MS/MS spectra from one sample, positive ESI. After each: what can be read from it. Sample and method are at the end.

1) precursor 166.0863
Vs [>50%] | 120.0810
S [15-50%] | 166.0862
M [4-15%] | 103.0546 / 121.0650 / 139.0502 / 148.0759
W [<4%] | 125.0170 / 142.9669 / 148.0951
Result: The ion is C9H12NO2+. Estimated probability 1.00. Observed at 259 s.
Peak assignments: m/z 103.0546 C8H7+ (loss of CH5NO2) | m/z 120.0810 C8H10N+ (loss of CH2O2) | m/z 121.0650 C8H9O+ (loss of CH3NO) | m/z 148.0759 C9H10NO+ (loss of H2O) | m/z 166.0862 C9H12NO2+ (precursor)

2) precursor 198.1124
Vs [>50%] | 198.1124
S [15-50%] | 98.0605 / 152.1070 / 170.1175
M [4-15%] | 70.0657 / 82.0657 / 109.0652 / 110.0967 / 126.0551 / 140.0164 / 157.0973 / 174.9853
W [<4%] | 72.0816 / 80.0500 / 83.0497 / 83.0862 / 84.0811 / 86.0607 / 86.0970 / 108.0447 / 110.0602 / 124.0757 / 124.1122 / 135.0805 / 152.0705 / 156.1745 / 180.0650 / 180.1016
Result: The ion is C10H16NO3+. Estimated probability 0.99. Observed at 261 s.
Peak assignments: m/z 70.0657 C4H8N+ | m/z 72.0816 C4H10N+ | m/z 80.0500 C5H6N+ | m/z 82.0657 C5H8N+ | m/z 83.0497 C5H7O+ | m/z 83.0862 C6H11+ | m/z 84.0811 C5H10N+ | m/z 86.0607 C4H8NO+ | m/z 86.0970 C5H12N+ | m/z 98.0605 C5H8NO+ | m/z 108.0447 C6H6NO+ (loss of C4H10O2) | m/z 109.0652 C7H9O+ (loss of C3H7NO2) | m/z 110.0602 C6H8NO+ (loss of C4H8O2) | m/z 110.0967 C7H12N+ (loss of C3H4O3) | m/z 124.0757 C7H10NO+ (loss of C3H6O2) | m/z 124.1122 C8H14N+ (loss of C2H2O3) | m/z 126.0551 C6H8NO2+ (loss of C4H8O) | m/z 135.0805 C9H11O+ (loss of CH5NO2) | m/z 152.0705 C8H10NO2+ (loss of C2H6O) | m/z 152.1070 C9H14NO+ (loss of CH2O2) | m/z 170.1175 C9H16NO2+ (loss of CO) | m/z 180.1016 C10H14NO2+ (loss of H2O) | m/z 198.1124 C10H16NO3+ (precursor)

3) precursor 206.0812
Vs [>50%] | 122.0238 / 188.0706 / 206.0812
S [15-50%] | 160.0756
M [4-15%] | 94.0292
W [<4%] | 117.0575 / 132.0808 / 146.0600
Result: Ion C11H12NO3+, likely [M+H]+ of C11H11NO3; structure open. Estimated probability 0.93. Observed at 262 s.
Chance of each structure for C11H11NO3 [M+H]+: 0.14 C#CCCC(=O)Nc1c(O)cccc1O (in silico) | 0.05 3-[(4-hydroxyanilino)methylidene]oxolan-2-one, O=C1OCCC1=CNc1ccc(O)cc1 | 0.81 none of these
Peak assignments: m/z 94.0292 C5H4NO+ | m/z 122.0238 C6H4NO2+ (loss of C5H8O) | m/z 160.0756 C10H10NO+ (loss of CH2O2) | m/z 188.0706 C11H10NO2+ (loss of H2O) | m/z 206.0812 C11H12NO3+ (precursor)

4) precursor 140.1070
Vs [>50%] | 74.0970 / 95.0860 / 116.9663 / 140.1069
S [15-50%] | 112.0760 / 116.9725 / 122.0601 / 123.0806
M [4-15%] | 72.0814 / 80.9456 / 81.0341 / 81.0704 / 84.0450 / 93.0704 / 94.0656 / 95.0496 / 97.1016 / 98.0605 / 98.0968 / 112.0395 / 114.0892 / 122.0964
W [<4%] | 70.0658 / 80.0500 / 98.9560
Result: The ion is C8H14NO+. Estimated probability 0.98. Observed at 264 s.
Peak assignments: m/z 72.0814 C4H10N+ (loss of C4H4O) | m/z 74.0970 C4H12N+ (loss of C4H2O) | m/z 81.0341 C5H5O+ (loss of C3H9N) | m/z 81.0704 C6H9+ (loss of C2H5NO) | m/z 84.0450 C4H6NO+ (loss of C4H8) | m/z 93.0704 C7H9+ (loss of CH5NO) | m/z 94.0656 C6H8N+ (loss of C2H6O) | m/z 95.0496 C6H7O+ (loss of C2H7N) | m/z 95.0860 C7H11+ (loss of CH3NO) | m/z 97.1016 C7H13+ (loss of HNCO) | m/z 98.0605 C5H8NO+ (loss of C3H6) | m/z 98.0968 C6H12N+ (loss of C2H2O) | m/z 112.0760 C6H10NO+ (loss of C2H4) | m/z 122.0964 C8H12N+ (loss of H2O) | m/z 123.0806 C8H11O+ (loss of NH3) | m/z 140.1069 C8H14NO+ (precursor)

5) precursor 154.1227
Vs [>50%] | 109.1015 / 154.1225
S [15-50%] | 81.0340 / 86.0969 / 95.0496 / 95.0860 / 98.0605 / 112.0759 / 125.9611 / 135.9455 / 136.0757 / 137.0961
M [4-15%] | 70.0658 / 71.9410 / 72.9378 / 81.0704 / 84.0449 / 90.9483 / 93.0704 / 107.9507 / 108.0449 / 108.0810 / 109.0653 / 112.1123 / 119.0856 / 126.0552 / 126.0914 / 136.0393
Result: The ion is C9H16NO+. Estimated probability 0.99. Observed at 267 s.
Peak assignments: m/z 70.0658 C4H8N+ (loss of C5H8O) | m/z 81.0340 C5H5O+ (loss of C4H11N) | m/z 81.0704 C6H9+ (loss of C3H7NO) | m/z 84.0449 C4H6NO+ (loss of C5H10) | m/z 86.0969 C5H12N+ (loss of C4H4O) | m/z 93.0704 C7H9+ (loss of C2H7NO) | m/z 95.0496 C6H7O+ (loss of C3H9N) | m/z 95.0860 C7H11+ (loss of C2H5NO) | m/z 98.0605 C5H8NO+ (loss of C4H8) | m/z 108.0810 C7H10N+ (loss of C2H6O) | m/z 109.0653 C7H9O+ (loss of C2H7N) | m/z 109.1015 C8H13+ (loss of CH3NO) | m/z 112.0759 C6H10NO+ (loss of C3H6) | m/z 112.1123 C7H14N+ (loss of C2H2O) | m/z 119.0856 C9H11+ (loss of H2O + NH3) | m/z 126.0914 C7H12NO+ (loss of C2H4) | m/z 137.0961 C9H13O+ (loss of NH3) | m/z 154.1225 C9H16NO+ (precursor)

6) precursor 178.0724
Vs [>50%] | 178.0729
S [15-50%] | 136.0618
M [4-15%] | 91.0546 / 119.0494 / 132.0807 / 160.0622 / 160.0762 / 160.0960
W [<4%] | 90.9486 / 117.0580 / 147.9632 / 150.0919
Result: Ion C7H8N5O+, likely [M+H]+ of C7H7N5O; structure open. Estimated probability 0.94. Observed at 268 s.
Peak assignments: m/z 136.0618 C5H6N5+ (loss of C2H2O) | m/z 160.0622 C7H6N5+ (loss of H2O) | m/z 178.0729 C7H8N5O+ (precursor)

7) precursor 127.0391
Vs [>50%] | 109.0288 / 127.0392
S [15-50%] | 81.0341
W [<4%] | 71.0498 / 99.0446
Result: The ion is C6H7O3+. Estimated probability 1.00. Observed at 272 s.
Peak assignments: m/z 81.0341 C5H5O+ (loss of CH2O2) | m/z 109.0288 C6H5O2+ (loss of H2O) | m/z 127.0392 C6H7O3+ (precursor)

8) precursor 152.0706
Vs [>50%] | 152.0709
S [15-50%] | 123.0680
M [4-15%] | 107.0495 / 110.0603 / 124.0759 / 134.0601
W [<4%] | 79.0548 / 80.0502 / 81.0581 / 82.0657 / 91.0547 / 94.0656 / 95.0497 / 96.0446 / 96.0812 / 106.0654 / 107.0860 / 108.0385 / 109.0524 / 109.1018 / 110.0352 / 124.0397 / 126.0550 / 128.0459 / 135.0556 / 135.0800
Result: The ion is C8H10NO2+. Estimated probability 1.00. Observed at 275 s.
Peak assignments: m/z 79.0548 C6H7+ (loss of C2H3NO2) | m/z 82.0657 C5H8N+ (loss of C3H2O2) | m/z 91.0547 C7H7+ (loss of CH3NO2) | m/z 95.0497 C6H7O+ (loss of C2H3NO) | m/z 96.0446 C5H6NO+ (loss of C3H4O) | m/z 96.0812 C6H10N+ (loss of C2O2) | m/z 106.0654 C7H8N+ (loss of CH2O2) | m/z 107.0495 C7H7O+ (loss of CH3NO) | m/z 109.0524 C6H7NO+• | m/z 110.0603 C6H8NO+ (loss of C2H2O) | m/z 123.0680 C7H9NO+• | m/z 124.0397 C6H6NO2+ (loss of C2H4) | m/z 124.0759 C7H10NO+ (loss of CO) | m/z 126.0550 C6H8NO2+ (loss of C2H2) | m/z 134.0601 C8H8NO+ (loss of H2O) | m/z 152.0709 C8H10NO2+ (precursor)

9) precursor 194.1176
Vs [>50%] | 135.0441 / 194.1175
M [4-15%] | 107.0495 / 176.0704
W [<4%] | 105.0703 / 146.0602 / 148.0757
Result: The ion is C11H16NO2+. Estimated probability 1.00. Observed at 281 s.
Peak assignments: m/z 107.0495 C7H7O+ (loss of C4H9NO) | m/z 135.0441 C8H7O2+ (loss of C3H9N) | m/z 194.1175 C11H16NO2+ (precursor)

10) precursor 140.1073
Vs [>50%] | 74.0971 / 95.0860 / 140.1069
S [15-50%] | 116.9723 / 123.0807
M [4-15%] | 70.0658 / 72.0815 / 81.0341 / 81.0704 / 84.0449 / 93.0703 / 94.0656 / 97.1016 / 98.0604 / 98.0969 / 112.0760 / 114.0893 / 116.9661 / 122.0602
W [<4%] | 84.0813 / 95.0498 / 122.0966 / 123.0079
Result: The ion is C8H14NO+. Estimated probability 0.98. Observed at 299 s.
Peak assignments: m/z 70.0658 C4H8N+ (loss of C4H6O) | m/z 72.0815 C4H10N+ (loss of C4H4O) | m/z 74.0971 C4H12N+ (loss of C4H2O) | m/z 81.0341 C5H5O+ (loss of C3H9N) | m/z 81.0704 C6H9+ (loss of C2H5NO) | m/z 84.0449 C4H6NO+ (loss of C4H8) | m/z 93.0703 C7H9+ (loss of CH5NO) | m/z 94.0656 C6H8N+ (loss of C2H6O) | m/z 95.0860 C7H11+ (loss of CH3NO) | m/z 97.1016 C7H13+ (loss of HNCO) | m/z 98.0604 C5H8NO+ (loss of C3H6) | m/z 98.0969 C6H12N+ (loss of C2H2O) | m/z 112.0760 C6H10NO+ (loss of C2H4) | m/z 123.0807 C8H11O+ (loss of NH3) | m/z 140.1069 C8H14NO+ (precursor)

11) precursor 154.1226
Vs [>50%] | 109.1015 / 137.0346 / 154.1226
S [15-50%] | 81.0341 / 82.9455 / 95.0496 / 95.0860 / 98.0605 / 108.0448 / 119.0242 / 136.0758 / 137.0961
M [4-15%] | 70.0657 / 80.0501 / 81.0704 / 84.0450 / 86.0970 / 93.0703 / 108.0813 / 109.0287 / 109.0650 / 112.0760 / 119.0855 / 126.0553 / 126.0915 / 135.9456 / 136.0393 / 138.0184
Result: The ion is C9H16NO+. Estimated probability 0.99. Observed at 305 s.
Peak assignments: m/z 70.0657 C4H8N+ (loss of C5H8O) | m/z 80.0501 C5H6N+ (loss of C4H10O) | m/z 81.0341 C5H5O+ (loss of C4H11N) | m/z 81.0704 C6H9+ (loss of C3H7NO) | m/z 84.0450 C4H6NO+ (loss of C5H10) | m/z 86.0970 C5H12N+ (loss of C4H4O) | m/z 93.0703 C7H9+ (loss of C2H7NO) | m/z 95.0496 C6H7O+ (loss of C3H9N) | m/z 95.0860 C7H11+ (loss of C2H5NO) | m/z 98.0605 C5H8NO+ (loss of C4H8) | m/z 108.0813 C7H10N+ (loss of C2H6O) | m/z 109.0650 C7H9O+ (loss of C2H7N) | m/z 109.1015 C8H13+ (loss of CH3NO) | m/z 112.0760 C6H10NO+ (loss of C3H6) | m/z 119.0855 C9H11+ (loss of H2O + NH3) | m/z 126.0915 C7H12NO+ (loss of C2H4) | m/z 137.0961 C9H13O+ (loss of NH3) | m/z 154.1226 C9H16NO+ (precursor)

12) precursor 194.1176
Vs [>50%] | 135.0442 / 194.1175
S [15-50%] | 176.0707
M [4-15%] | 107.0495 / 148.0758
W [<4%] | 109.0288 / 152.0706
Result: The ion is C11H16NO2+. Estimated probability 1.00. Observed at 305 s.
Peak assignments: m/z 107.0495 C7H7O+ (loss of C4H9NO) | m/z 135.0442 C8H7O2+ (loss of C3H9N) | m/z 148.0758 C9H10NO+ (loss of C2H6O) | m/z 152.0706 C8H10NO2+ (loss of C3H6) | m/z 194.1175 C11H16NO2+ (precursor)

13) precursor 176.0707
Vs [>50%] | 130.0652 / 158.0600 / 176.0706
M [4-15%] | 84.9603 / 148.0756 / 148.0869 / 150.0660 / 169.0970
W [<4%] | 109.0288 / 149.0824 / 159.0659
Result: The ion is C10H10NO2+. Estimated probability 1.00. Observed at 307 s.
Peak assignments: m/z 130.0652 C9H8N+ (loss of CH2O2) | m/z 148.0756 C9H10NO+ (loss of CO) | m/z 158.0600 C10H8NO+ (loss of H2O) | m/z 176.0706 C10H10NO2+ (precursor)

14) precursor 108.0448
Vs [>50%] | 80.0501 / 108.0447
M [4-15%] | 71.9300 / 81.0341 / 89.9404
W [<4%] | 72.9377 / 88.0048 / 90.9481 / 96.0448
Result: The ion is C6H6NO+. Estimated probability 1.00. Observed at 312 s.
Peak assignments: m/z 80.0501 C5H6N+ (loss of CO) | m/z 81.0341 C5H5O+ (loss of HCN) | m/z 108.0447 C6H6NO+ (precursor)

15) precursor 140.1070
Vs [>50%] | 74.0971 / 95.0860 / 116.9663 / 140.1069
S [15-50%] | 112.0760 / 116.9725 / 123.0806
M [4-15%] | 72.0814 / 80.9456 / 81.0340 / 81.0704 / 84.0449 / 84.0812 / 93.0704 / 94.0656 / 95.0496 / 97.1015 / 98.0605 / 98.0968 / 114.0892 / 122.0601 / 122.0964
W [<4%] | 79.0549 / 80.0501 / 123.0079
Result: The ion is C8H14NO+. Estimated probability 0.98. Observed at 323 s.
Peak assignments: m/z 72.0814 C4H10N+ (loss of C4H4O) | m/z 74.0971 C4H12N+ (loss of C4H2O) | m/z 81.0340 C5H5O+ (loss of C3H9N) | m/z 81.0704 C6H9+ (loss of C2H5NO) | m/z 84.0449 C4H6NO+ (loss of C4H8) | m/z 84.0812 C5H10N+ (loss of C3H4O) | m/z 93.0704 C7H9+ (loss of CH5NO) | m/z 94.0656 C6H8N+ (loss of C2H6O) | m/z 95.0496 C6H7O+ (loss of C2H7N) | m/z 95.0860 C7H11+ (loss of CH3NO) | m/z 97.1015 C7H13+ (loss of HNCO) | m/z 98.0605 C5H8NO+ (loss of C3H6) | m/z 98.0968 C6H12N+ (loss of C2H2O) | m/z 112.0760 C6H10NO+ (loss of C2H4) | m/z 122.0964 C8H12N+ (loss of H2O) | m/z 123.0806 C8H11O+ (loss of NH3) | m/z 140.1069 C8H14NO+ (precursor)

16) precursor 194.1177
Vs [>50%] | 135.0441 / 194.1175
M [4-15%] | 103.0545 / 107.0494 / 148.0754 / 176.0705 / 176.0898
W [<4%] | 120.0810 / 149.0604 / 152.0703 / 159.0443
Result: The ion is C11H16NO2+. Estimated probability 1.00. Observed at 330 s.
Peak assignments: m/z 103.0545 C8H7+ (loss of C3H9NO2) | m/z 107.0494 C7H7O+ (loss of C4H9NO) | m/z 120.0810 C8H10N+ (loss of C3H6O2) | m/z 135.0441 C8H7O2+ (loss of C3H9N) | m/z 148.0754 C9H10NO+ (loss of C2H6O) | m/z 194.1175 C11H16NO2+ (precursor)

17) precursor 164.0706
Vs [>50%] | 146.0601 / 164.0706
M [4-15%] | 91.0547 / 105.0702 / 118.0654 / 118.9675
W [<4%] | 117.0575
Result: The ion is C9H10NO2+. Estimated probability 1.00. Observed at 330 s.
Peak assignments: m/z 91.0547 C7H7+ (loss of C2H3NO2) | m/z 105.0702 C8H9+ (loss of CHNO2) | m/z 118.0654 C8H8N+ (loss of CH2O2) | m/z 146.0601 C9H8NO+ (loss of H2O) | m/z 164.0706 C9H10NO2+ (precursor)

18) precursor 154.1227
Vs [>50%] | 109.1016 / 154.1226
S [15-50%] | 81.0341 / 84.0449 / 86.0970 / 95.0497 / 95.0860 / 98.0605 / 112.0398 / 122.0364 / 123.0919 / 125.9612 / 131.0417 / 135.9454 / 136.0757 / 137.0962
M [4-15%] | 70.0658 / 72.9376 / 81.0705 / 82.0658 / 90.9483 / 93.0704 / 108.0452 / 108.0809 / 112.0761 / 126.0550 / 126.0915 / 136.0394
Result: The ion is C9H16NO+. Estimated probability 0.99. Observed at 332 s.
Peak assignments: m/z 70.0658 C4H8N+ (loss of C5H8O) | m/z 81.0341 C5H5O+ (loss of C4H11N) | m/z 81.0705 C6H9+ (loss of C3H7NO) | m/z 82.0658 C5H8N+ (loss of C4H8O) | m/z 84.0449 C4H6NO+ (loss of C5H10) | m/z 86.0970 C5H12N+ (loss of C4H4O) | m/z 93.0704 C7H9+ (loss of C2H7NO) | m/z 95.0497 C6H7O+ (loss of C3H9N) | m/z 95.0860 C7H11+ (loss of C2H5NO) | m/z 98.0605 C5H8NO+ (loss of C4H8) | m/z 108.0809 C7H10N+ (loss of C2H6O) | m/z 109.1016 C8H13+ (loss of CH3NO) | m/z 112.0761 C6H10NO+ (loss of C3H6) | m/z 126.0915 C7H12NO+ (loss of C2H4) | m/z 137.0962 C9H13O+ (loss of NH3) | m/z 154.1226 C9H16NO+ (precursor)

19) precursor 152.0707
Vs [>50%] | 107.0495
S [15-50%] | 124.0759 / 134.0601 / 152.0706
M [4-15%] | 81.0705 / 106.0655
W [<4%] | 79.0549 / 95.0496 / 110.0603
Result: The ion is C8H10NO2+. Estimated probability 1.00. Observed at 341 s.
Peak assignments: m/z 81.0705 C6H9+ (loss of C2HNO2) | m/z 106.0655 C7H8N+ (loss of CH2O2) | m/z 107.0495 C7H7O+ (loss of CH3NO) | m/z 124.0759 C7H10NO+ (loss of CO) | m/z 134.0601 C8H8NO+ (loss of H2O) | m/z 152.0706 C8H10NO2+ (precursor)

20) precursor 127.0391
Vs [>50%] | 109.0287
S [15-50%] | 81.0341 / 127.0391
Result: The ion is C6H7O3+. Estimated probability 1.00. Observed at 344 s.
Peak assignments: m/z 81.0341 C5H5O+ (loss of CH2O2) | m/z 109.0287 C6H5O2+ (loss of H2O) | m/z 127.0391 C6H7O3+ (precursor)

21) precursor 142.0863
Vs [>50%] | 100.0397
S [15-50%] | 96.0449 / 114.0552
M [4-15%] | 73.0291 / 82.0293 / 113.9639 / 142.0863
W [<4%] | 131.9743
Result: The ion is C7H12NO2+. Estimated probability 1.00. Observed at 345 s.
Peak assignments: m/z 73.0291 C3H5O2+ (loss of C4H7N) | m/z 82.0293 C4H4NO+ (loss of C3H8O) | m/z 96.0449 C5H6NO+ (loss of C2H6O) | m/z 100.0397 C4H6NO2+ (loss of C3H6) | m/z 114.0552 C5H8NO2+ (loss of C2H4) | m/z 142.0863 C7H12NO2+ (precursor)

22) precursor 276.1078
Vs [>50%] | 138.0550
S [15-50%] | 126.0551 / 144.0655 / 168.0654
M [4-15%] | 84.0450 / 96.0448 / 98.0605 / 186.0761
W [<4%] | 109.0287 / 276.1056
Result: The ion is C11H18NO7+. Class: Organooxygen compounds. Estimated probability 1.00. Observed at 351 s.
Peak assignments: m/z 84.0450 C4H6NO+ | m/z 96.0448 C5H6NO+ | m/z 98.0605 C5H8NO+ | m/z 126.0551 C6H8NO2+ | m/z 138.0550 C7H8NO2+ | m/z 144.0655 C6H10NO3+ | m/z 168.0654 C8H10NO3+ | m/z 186.0761 C8H12NO4+ (loss of C3H6O3) | m/z 276.1056 C11H18NO7+ (precursor)

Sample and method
MS platform: Q Exactive
Run details: medium: YMS; run type: medium control; extract: methanol
Project: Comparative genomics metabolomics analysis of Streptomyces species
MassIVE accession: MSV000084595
